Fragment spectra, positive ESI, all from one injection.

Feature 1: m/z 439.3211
89.060 / 13, 95.086 / 5 C7H11+, 109.101 / 7 C8H13+, 112.076 / 8,
133.086 / 8, 149.133 / 5 C11H17+, 195.138 / 7 C12H19O2+, 239.150 / 10,
240.153 / 7, 243.138 / 4 C16H19O2+, 297.186 / 16 C20H25O2+, 327.197 / 6 C21H27O3+,
353.248 / 100 C24H33O2+, 382.947 / 6, 439.322 / 69 C29H43O3+ precursor
Interpretation: The ion is C29H43O3+. Eluted at 675 s.

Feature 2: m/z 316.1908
81.070 / 13 C6H9+, 91.054 / 9 C7H7+, 93.070 / 74 C7H9+, 95.086 / 23 C7H11+,
105.070 / 27 C8H9+, 107.086 / 19 C8H11+, 121.065 / 23 C8H9O+, 123.081 / 11 C8H11O+,
133.065 / 10 C9H9O+, 143.086 / 10 C11H11+, 147.044 / 38 C9H7O2+, 147.081 / 10 C10H11O+,
149.060 / 20 C9H9O2+, 151.076 / 58 C9H11O2+, 161.096 / 17 C11H13O+, 165.091 / 10 C10H13O2+,
197.132 / 16 C15H17+, 197.153 / 8, 203.143 / 17 C14H19O+, 205.123 / 11 C13H17O2+,
207.116 / 18 C16H15+, 215.144 / 10 C15H19O+, 221.154 / 24 C14H21O2+, 225.128 / 57 C16H17O+,
231.138 / 11 C15H19O2+, 235.170 / 19 C15H23O2+, 243.138 / 29 C16H19O2+, 249.149 / 18 C15H21O3+,
263.165 / 10 C16H23O3+, 267.122 / 14, 267.158 / 21, 271.134 / 16 C17H19O3+,
289.144 / 35, 298.181 / 14 C19H24NO2+, 298.253 / 13, 316.191 / 100 C19H26NO3+ precursor
Interpretation: Ion C19H26NO3+, likely [M+H]+ of C19H25NO3; structure open. Eluted at 522 s.

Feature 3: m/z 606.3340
87.044 / 53 C4H7O2+, 89.060 / 61 C4H9O2+, 95.049 / 5 C6H7O+, 103.039 / 58 C4H7O3+,
103.076 / 5 C5H11O2+, 111.044 / 5 C6H7O2+, 117.055 / 100 C5H9O3+, 127.076 / 4 C7H11O2+,
131.071 / 6 C6H11O3+, 133.086 / 36 C6H13O3+, 147.066 / 5 C6H11O4+, 161.081 / 11 C7H13O4+,
177.112 / 9 C8H17O4+
Interpretation: Ion C25H52NO15+, likely [M+NH4]+ of C25H48O15; structure open. Eluted at 318 s.

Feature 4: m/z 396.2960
81.070 / 5 C6H9+, 83.086 / 4 C6H11+, 89.060 / 18 C4H9O2+, 93.070 / 7 C7H9+,
95.086 / 8 C7H11+, 97.065 / 9 C6H9O+, 107.086 / 8 C8H11+, 109.101 / 5 C8H13+,
129.018 / 7 C5H5O4+, 133.086 / 9 C6H13O3+, 135.117 / 42 C10H15+, 153.128 / 79 C10H17O+,
177.112 / 6 C8H17O4+, 185.154 / 100 C11H21O2+, 195.123 / 15 C8H19O5+, 197.154 / 18 C12H21O2+
Interpretation: Ion C19H42NO7+, likely [M+NH4]+ of C19H38O7; structure open. Eluted at 572 s.

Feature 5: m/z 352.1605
87.044 / 29 C4H7O2+, 105.055 / 7 C4H9O3+, 129.018 / 100 C5H5O4+, 147.029 / 6 C5H7O5+,
185.081 / 74 C9H13O4+, 203.091 / 26 C9H15O5+, 335.149 / 5
Interpretation: Ion C14H26NO9+, likely [M+NH4]+ of C14H22O9; structure open. Likely class: Carboxylic acids and derivatives. Eluted at 340 s.

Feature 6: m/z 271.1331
79.054 / 7 C6H7+, 81.070 / 14 C6H9+, 91.054 / 15 C7H7+, 93.070 / 100 C7H9+,
95.049 / 5 C6H7O+, 95.086 / 19 C7H11+, 105.070 / 36 C8H9+, 107.086 / 18 C8H11+,
109.065 / 5 C7H9O+, 119.049 / 8 C8H7O+, 119.086 / 8 C9H11+, 121.065 / 20 C8H9O+,
123.081 / 7 C8H11O+, 133.065 / 5 C9H9O+, 133.101 / 5 C10H13+, 143.086 / 12 C11H11+,
147.044 / 29 C9H7O2+, 147.081 / 12 C10H11O+, 149.060 / 14 C9H9O2+, 151.076 / 15 C9H11O2+,
155.086 / 10 C12H11+, 157.102 / 7 C12H13+, 161.096 / 9 C11H13O+, 169.101 / 5 C13H13+,
192.093 / 6, 196.089 / 6, 197.097 / 5 C14H13O+, 197.133 / 12 C15H17+,
207.118 / 16 C16H15+, 210.105 / 6, 215.143 / 6 C15H19O+, 221.117 / 5 C13H17O3+,
225.128 / 22 C16H17O+, 240.232 / 13, 243.138 / 7 C16H19O2+, 271.133 / 7 C17H19O3+ precursor
Interpretation: The ion is C17H19O3+. Eluted at 509 s.

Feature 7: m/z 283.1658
89.060 / 83, 133.086 / 38, 177.113 / 7, 209.129 / 15 C11H17N2O2+,
224.152 / 27 C12H20N2O2+•, 265.119 / 5, 266.102 / 4, 283.166 / 100 C14H23N2O4+ precursor
Interpretation: Best ion formula, uncertain: C14H23N2O4+. Another ion of the same compound would help confirm this. Eluted at 162 s.

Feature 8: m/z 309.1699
81.070 / 6 C6H9+, 93.070 / 7, 95.086 / 5 C7H11+, 105.070 / 10 C8H9+,
107.086 / 7 C8H11+, 119.086 / 10 C9H11+, 121.065 / 6, 123.081 / 7 C8H11O+,
131.086 / 7 C10H11+, 133.101 / 7 C10H13+, 143.086 / 9 C11H11+, 145.101 / 16 C11H13+,
147.081 / 6 C10H11O+, 157.101 / 9 C12H13+, 159.117 / 8 C12H15+, 161.096 / 7 C11H13O+,
169.101 / 7, 171.117 / 6 C13H15+, 173.096 / 7 C12H13O+, 177.091 / 6,
185.096 / 6, 185.132 / 8 C14H17+, 189.091 / 9 C12H13O2+, 199.148 / 8,
203.107 / 5 C13H15O2+, 209.133 / 8, 211.149 / 6, 217.087 / 6,
227.143 / 16 C16H19O+, 231.102 / 7 C14H15O3+, 231.138 / 10 C15H19O2+, 245.154 / 66 C16H21O2+,
255.138 / 27 C17H19O2+, 273.149 / 100 C17H21O3+, 291.160 / 14 C17H23O4+, 309.170 / 8 C17H25O5+ precursor
Interpretation: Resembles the [M+H]+ spectrum of 5,8-Dihydroxy-3,5,8-trimethyl-4a,5,6,7,7a,8,9,9a-octahydroazuleno[6,5-b]furan-2(4H)-one (CC1=C2CC3C(CCC3(C)O)C(C)(O)CC2OC1=O, m/z 267.1591); the precursor differs by +C2H2O. Ion C17H25O5+, neutral C17H24O5. The link is tentative. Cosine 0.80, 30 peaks. Eluted at 397 s.

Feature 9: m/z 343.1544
81.070 / 4 C6H9+, 105.034 / 72 C7H5O+, 163.076 / 100 C10H11O2+, 231.138 / 10 C15H19O2+,
298.274 / 18, 299.258 / 11
Interpretation: The ion is C20H23O5+. Eluted at 632 s.
Ranked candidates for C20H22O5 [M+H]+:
  Di(propylene glycol) dibenzoate, CC(COCC(C)OC(=O)c1ccccc1)OC(=O)c1ccccc1, p=0.30
  2-(2-benzoyloxypropoxy)propyl benzoate, CC(COC(=O)c1ccccc1)OCC(C)OC(=O)c1ccccc1, p=0.22
  3-(3-benzoyloxypropoxy)propyl benzoate, O=C(OCCCOCCCOC(=O)c1ccccc1)c1ccccc1, p=0.12
  2-(1-benzoyloxypropan-2-yloxy)propyl benzoate, CC(COC(=O)c1ccccc1)OC(C)COC(=O)c1ccccc1, p=0.06
  other, p=0.30

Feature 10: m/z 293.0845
109.029 / 14 C6H5O2+, 111.044 / 14 C6H7O2+, 121.040 / 13, 156.996 / 100 C6H5O3S+,
248.209 / 4, 251.038 / 27 C12H11O4S+, 293.085 / 57 C15H17O4S+ precursor
Interpretation: The ion is C15H17O4S+. Likely class: Benzene and substituted derivatives. Eluted at 538 s.

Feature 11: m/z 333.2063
81.070 / 39 C6H9+, 93.070 / 34 C7H9+, 95.049 / 22, 95.086 / 45 C7H11+,
105.070 / 27 C8H9+, 107.086 / 46 C8H11+, 109.065 / 25, 109.101 / 34 C8H13+,
119.086 / 43 C9H11+, 121.101 / 27 C9H13+, 123.080 / 23, 131.086 / 25 C10H11+,
133.101 / 33 C10H13+, 135.080 / 23 C9H11O+, 143.086 / 24 C11H11+, 145.101 / 50 C11H13+,
147.117 / 25 C11H15+, 157.101 / 35 C12H13+, 159.117 / 37 C12H15+, 161.097 / 23 C11H13O+,
171.117 / 37 C13H15+, 173.096 / 21, 173.133 / 23 C13H17+, 185.133 / 28 C14H17+,
205.123 / 22 C13H17O2+, 211.148 / 24, 213.128 / 30 C15H17O+, 231.139 / 21 C15H19O2+,
241.123 / 30, 255.138 / 25 C17H19O2+, 269.190 / 32, 287.201 / 36 C19H27O2+,
297.185 / 39 C20H25O2+, 315.159 / 27, 315.196 / 100 C20H27O3+, 333.206 / 76 C20H29O4+ precursor
Interpretation: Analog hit: 7-hydroxy-10-(hydroxymethyl)-4,8,11,15-tetramethylbicyclo[11.2.0]pentadeca-4,8,14-trien-6-one | CC1=CC(=O)C(O)C(C)=CC(CO)C(C)CC2C=C(C)C2CC1 | [M+H-H2O]+ | delta +31.9898 | +O2. Ion formula C20H29O4+. The link is tentative. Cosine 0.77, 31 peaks. Eluted at 539 s.

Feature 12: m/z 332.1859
81.070 / 20 C6H9+, 93.070 / 17 C7H9+, 95.086 / 20 C7H11+, 107.086 / 14 C8H11+,
109.101 / 14 C8H13+, 113.060 / 16 C6H9O2+, 114.091 / 18, 119.086 / 14 C9H11+,
121.065 / 52 C8H9O+, 121.101 / 12 C9H13+, 123.081 / 13 C8H11O+, 133.101 / 16 C10H13+,
135.081 / 12 C9H11O+, 145.102 / 18 C11H13+, 153.091 / 12 C9H13O2+, 159.117 / 26 C12H15+,
163.112 / 13 C11H15O+, 169.101 / 14 C13H13+, 177.128 / 12 C12H17O+, 187.112 / 44 C13H15O+,
205.123 / 84 C13H17O2+, 219.140 / 22, 219.175 / 66 C15H23O+, 223.133 / 11 C13H19O3+,
233.117 / 17 C14H17O3+, 237.149 / 100 C14H21O3+, 251.125 / 14, 265.144 / 11 C15H21O4+,
269.176 / 34, 283.156 / 12 C18H21NO2+•, 297.149 / 16 C19H21O3+, 314.181 / 12,
314.284 / 19, 315.159 / 27 C19H23O4+, 315.196 / 28, 332.189 / 27 C19H26NO4+ precursor
Interpretation: The ion is C19H26NO4+. Eluted at 538 s.

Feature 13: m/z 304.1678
147.044 / 9, 149.060 / 5, 175.016 / 100 C6H8O4P+, 207.117 / 5,
223.112 / 13, 231.078 / 92 C10H16O4P+, 269.117 / 7, 287.135 / 12
Interpretation: Ion C14H27NO4P+, likely [M+NH4]+ of C14H23O4P; structure open. Eluted at 485 s.
Ranked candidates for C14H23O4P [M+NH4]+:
  dibutyl phenyl phosphate, CCCCOP(=O)(OCCCC)Oc1ccccc1, p=0.10
  (2,4-ditert-butylphenyl) dihydrogen phosphate, CC(C)(C)c1ccc(OP(=O)(O)O)c(C(C)(C)C)c1, p=0.09
  (3,5-ditert-butylphenyl) dihydrogen phosphate, CC(C)(C)c1cc(OP(=O)(O)O)cc(C(C)(C)C)c1, p=0.05
  other, p=0.76

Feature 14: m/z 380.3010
85.101 / 13 C6H13+, 87.044 / 5 C4H7O2+, 89.060 / 29 C4H9O2+, 117.055 / 100 C5H9O3+,
133.086 / 7 C6H13O3+, 163.097 / 6 C7H15O4+, 195.123 / 9 C8H19O5+, 223.118 / 15 C9H19O6+,
229.217 / 4 C14H29O2+, 363.313 / 5
Interpretation: Ion C19H42NO6+, likely [M+NH4]+ of C19H38O6; structure open. Eluted at 652 s.
Ranked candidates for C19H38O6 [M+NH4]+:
  methyl 2-[2-[2-(2-decoxyethoxy)ethoxy]ethoxy]acetate, CCCCCCCCCCOCCOCCOCCOCC(=O)OC, p=0.46
  other, p=0.54

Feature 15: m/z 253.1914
96.081 / 17 C6H10N+, 100.112 / 13 C6H14N+, 111.081 / 100 C7H11O+, 128.107 / 55 C7H14NO+,
208.170 / 13 C13H22NO+, 235.133 / 5, 253.190 / 21 C14H25N2O2+ precursor
Interpretation: The ion is C14H25N2O2+. Eluted at 426 s.

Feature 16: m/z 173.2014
86.097 / 11 C5H12N+, 90.903 / 20, 100.025 / 9, 100.112 / 100 C6H14N+,
128.144 / 57 C8H18N+, 131.930 / 22, 149.941 / 54, 173.201 / 12 C10H25N2+ precursor
Interpretation: Ion C10H25N2+, likely [M+H]+ of C10H24N2; structure open. Eluted at 787 s.

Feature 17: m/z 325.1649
81.070 / 17 C6H9+, 93.070 / 16 C7H9+, 95.086 / 18 C7H11+, 107.086 / 19 C8H11+,
109.065 / 17 C7H9O+, 119.086 / 33 C9H11+, 123.081 / 18 C8H11O+, 133.101 / 15 C10H13+,
135.081 / 17 C9H11O+, 145.101 / 22 C11H13+, 147.081 / 16 C10H11O+, 159.117 / 23 C12H15+,
161.096 / 16 C11H13O+, 163.076 / 17 C10H11O2+, 173.097 / 19 C12H13O+, 173.133 / 15 C13H17+,
187.112 / 23 C13H15O+, 197.133 / 26, 201.091 / 21, 201.128 / 21 C14H17O+,
205.123 / 23 C13H17O2+, 215.108 / 17, 215.143 / 35, 225.128 / 18,
229.123 / 24 C15H17O2+, 233.118 / 17 C14H17O3+, 233.154 / 22 C15H21O2+, 243.138 / 62 C16H19O2+,
247.133 / 26 C15H19O3+, 261.149 / 50 C16H21O3+, 271.134 / 29 C17H19O3+, 275.129 / 15,
289.144 / 100 C17H21O4+, 289.181 / 19, 307.155 / 51 C17H23O5+, 308.158 / 15
Interpretation: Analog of Verrucarol (CC1=CC2OC3CC(O)C(C)(C2(CO)CC1)C31CO1); mass difference +58.0055, +C2H2O2. So [M+H]+ of C17H24O6. The scaffold is a hypothesis. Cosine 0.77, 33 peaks. Eluted at 410 s.

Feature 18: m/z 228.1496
81.070 / 5 C6H9+, 83.049 / 3, 83.086 / 4 C6H11+, 84.081 / 3 C5H10N+,
93.070 / 2 C7H9+, 95.086 / 8 C7H11+, 96.089 / 1, 97.101 / 2 C7H13+,
100.112 / 7 C6H14N+, 101.115 / 8, 105.070 / 2 C8H9+, 107.086 / 2 C8H11+,
109.101 / 5 C8H13+, 110.105 / 2, 119.976 / 2, 122.105 / 2,
123.117 / 2 C9H15+, 129.070 / 10 C10H9+, 133.101 / 2 C10H13+, 147.118 / 2 C11H15+,
149.096 / 2, 150.100 / 4, 151.112 / 2, 175.148 / 3,
178.094 / 1, 178.168 / 2, 183.175 / 3, 184.112 / 20 C13H14N+,
185.120 / 2, 193.158 / 2, 196.105 / 3, 210.168 / 4,
210.222 / 4, 211.097 / 2, 211.123 / 4 C14H15N2+, 228.150 / 100 C14H18N3+ precursor
Interpretation: The ion is C14H18N3+. Eluted at 479 s.

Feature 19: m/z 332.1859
81.070 / 22 C6H9+, 93.070 / 16 C7H9+, 95.086 / 23 C7H11+, 101.060 / 20 C5H9O2+,
107.086 / 29 C8H11+, 109.101 / 18 C8H13+, 113.060 / 13 C6H9O2+, 119.086 / 14 C9H11+,
121.101 / 15 C9H13+, 123.080 / 13 C8H11O+, 125.096 / 23 C8H13O+, 135.080 / 20 C9H11O+,
145.101 / 13 C11H13+, 149.060 / 13 C9H9O2+, 149.097 / 15 C10H13O+, 153.091 / 20 C9H13O2+,
163.111 / 17 C11H15O+, 167.107 / 13 C10H15O2+, 170.118 / 74 C9H16NO2+, 187.111 / 13 C13H15O+,
205.122 / 26 C13H17O2+, 214.145 / 42 C11H20NO3+, 219.138 / 17 C14H19O2+, 223.133 / 13 C13H19O3+,
233.118 / 20 C14H17O3+, 237.148 / 14 C14H21O3+, 258.133 / 19, 265.143 / 33 C15H21O4+,
278.221 / 23, 283.154 / 18, 287.128 / 18 C17H19O4+, 296.231 / 27,
297.144 / 14, 314.181 / 19, 315.157 / 21, 332.187 / 100 C19H26NO4+ precursor
Interpretation: The ion is C19H26NO4+. Eluted at 502 s.

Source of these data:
Source given for the study: environmental samples
Mass spectrometer: Q Exactive
Study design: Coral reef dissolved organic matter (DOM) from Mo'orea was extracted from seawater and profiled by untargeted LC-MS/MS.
Setting: coral reef, Mo'orea
Method: Q Exactive LC-MS/MS, PPL extract
Material: seawater DOM (PPL extract)
Title: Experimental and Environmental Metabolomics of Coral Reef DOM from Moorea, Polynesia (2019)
